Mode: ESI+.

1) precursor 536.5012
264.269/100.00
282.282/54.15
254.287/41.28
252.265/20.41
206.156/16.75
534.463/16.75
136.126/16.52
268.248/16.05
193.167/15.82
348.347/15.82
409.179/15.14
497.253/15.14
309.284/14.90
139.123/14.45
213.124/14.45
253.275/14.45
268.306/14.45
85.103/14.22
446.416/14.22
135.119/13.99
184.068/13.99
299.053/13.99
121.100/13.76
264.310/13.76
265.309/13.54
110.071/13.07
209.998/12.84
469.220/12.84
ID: [M+H]+ of Cer 18:1;O2/16:1, C34H65NO3 (rule-based lipid annotation). Eluted at 727 s.

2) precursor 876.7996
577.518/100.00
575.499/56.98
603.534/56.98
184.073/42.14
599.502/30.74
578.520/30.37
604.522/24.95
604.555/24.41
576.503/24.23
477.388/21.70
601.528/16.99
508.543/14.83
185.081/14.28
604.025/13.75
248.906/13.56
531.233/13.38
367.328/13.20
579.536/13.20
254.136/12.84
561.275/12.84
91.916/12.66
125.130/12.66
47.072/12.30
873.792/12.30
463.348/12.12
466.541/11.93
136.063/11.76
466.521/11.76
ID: [M+NH4]+ of TG 52:2, C55H102O6 (rule-based lipid annotation). Eluted at 581 s.

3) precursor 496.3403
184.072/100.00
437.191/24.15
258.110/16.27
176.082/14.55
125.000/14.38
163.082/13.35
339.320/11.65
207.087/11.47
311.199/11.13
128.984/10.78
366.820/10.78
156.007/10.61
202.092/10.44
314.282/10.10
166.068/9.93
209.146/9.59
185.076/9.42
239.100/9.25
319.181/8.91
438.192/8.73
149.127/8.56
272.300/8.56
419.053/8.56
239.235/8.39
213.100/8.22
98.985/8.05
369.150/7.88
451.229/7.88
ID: The ion is C24H51NO7P+. Eluted at 390 s.

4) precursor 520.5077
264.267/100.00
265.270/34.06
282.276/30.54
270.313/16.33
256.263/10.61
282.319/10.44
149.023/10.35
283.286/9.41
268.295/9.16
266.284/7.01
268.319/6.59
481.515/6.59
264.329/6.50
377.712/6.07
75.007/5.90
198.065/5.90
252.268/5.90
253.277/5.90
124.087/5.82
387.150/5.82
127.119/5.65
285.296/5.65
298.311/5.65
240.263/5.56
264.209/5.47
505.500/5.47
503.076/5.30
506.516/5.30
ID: The ion is C34H66NO2+. Likely class: Sphingolipids. Eluted at 776 s.

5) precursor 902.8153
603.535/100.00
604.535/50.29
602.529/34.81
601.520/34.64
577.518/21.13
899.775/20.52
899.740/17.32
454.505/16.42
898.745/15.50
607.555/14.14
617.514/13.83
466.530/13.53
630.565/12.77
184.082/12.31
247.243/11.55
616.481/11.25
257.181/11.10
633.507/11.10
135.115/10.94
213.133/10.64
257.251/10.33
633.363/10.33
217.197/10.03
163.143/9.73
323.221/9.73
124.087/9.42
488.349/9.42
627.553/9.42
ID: Lipid: TG 54:3 (C57H104O6, [M+NH4]+). Only the total of carbons and double bonds is known. Eluted at 726 s.

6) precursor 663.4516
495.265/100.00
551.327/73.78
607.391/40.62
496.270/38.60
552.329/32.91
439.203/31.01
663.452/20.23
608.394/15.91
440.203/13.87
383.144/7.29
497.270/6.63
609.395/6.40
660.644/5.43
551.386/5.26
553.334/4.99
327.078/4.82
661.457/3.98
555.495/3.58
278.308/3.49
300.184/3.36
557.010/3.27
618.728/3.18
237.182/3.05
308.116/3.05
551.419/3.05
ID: Tris(2,4-di-tert-butylphenyl)phosphate, C42H63O4P, [M+H]+, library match (level 2). SMILES CC(C)(C)c1ccc(OP(=O)(Oc2ccc(C(C)(C)C)cc2C(C)(C)C)Oc2ccc(C(C)(C)C)cc2C(C)(C)C)c(C(C)(C)C)c1 A positional isomer or stereoisomer could give the same spectrum. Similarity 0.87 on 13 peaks. Eluted at 645 s.

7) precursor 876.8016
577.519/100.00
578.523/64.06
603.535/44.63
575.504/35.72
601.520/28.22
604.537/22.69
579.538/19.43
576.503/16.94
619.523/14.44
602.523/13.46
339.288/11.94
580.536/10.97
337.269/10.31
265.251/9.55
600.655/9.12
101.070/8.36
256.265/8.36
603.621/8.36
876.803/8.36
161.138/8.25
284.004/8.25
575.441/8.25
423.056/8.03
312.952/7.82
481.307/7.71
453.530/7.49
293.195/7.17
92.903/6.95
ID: triacylglycerol; TG 52:2; C55H102O6; [M+NH4]+. Only the total of carbons and double bonds is known. Eluted at 724 s.

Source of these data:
Organism listed for the study: Pseudomonas aeruginosa group
Instrument: maXis
Study design: Sputum samples from people with cystic fibrosis, healthy controls and a control group were grown in artificial media mimicking the CF lung at different pH values. The design tests how medium pH affects the metabolome of the resulting cultures. Raw sputum samples are also included.
Setting: pH 6.5
Material: sputum culture in artificial CF medium
Study: WinCF pH Experiments
Repository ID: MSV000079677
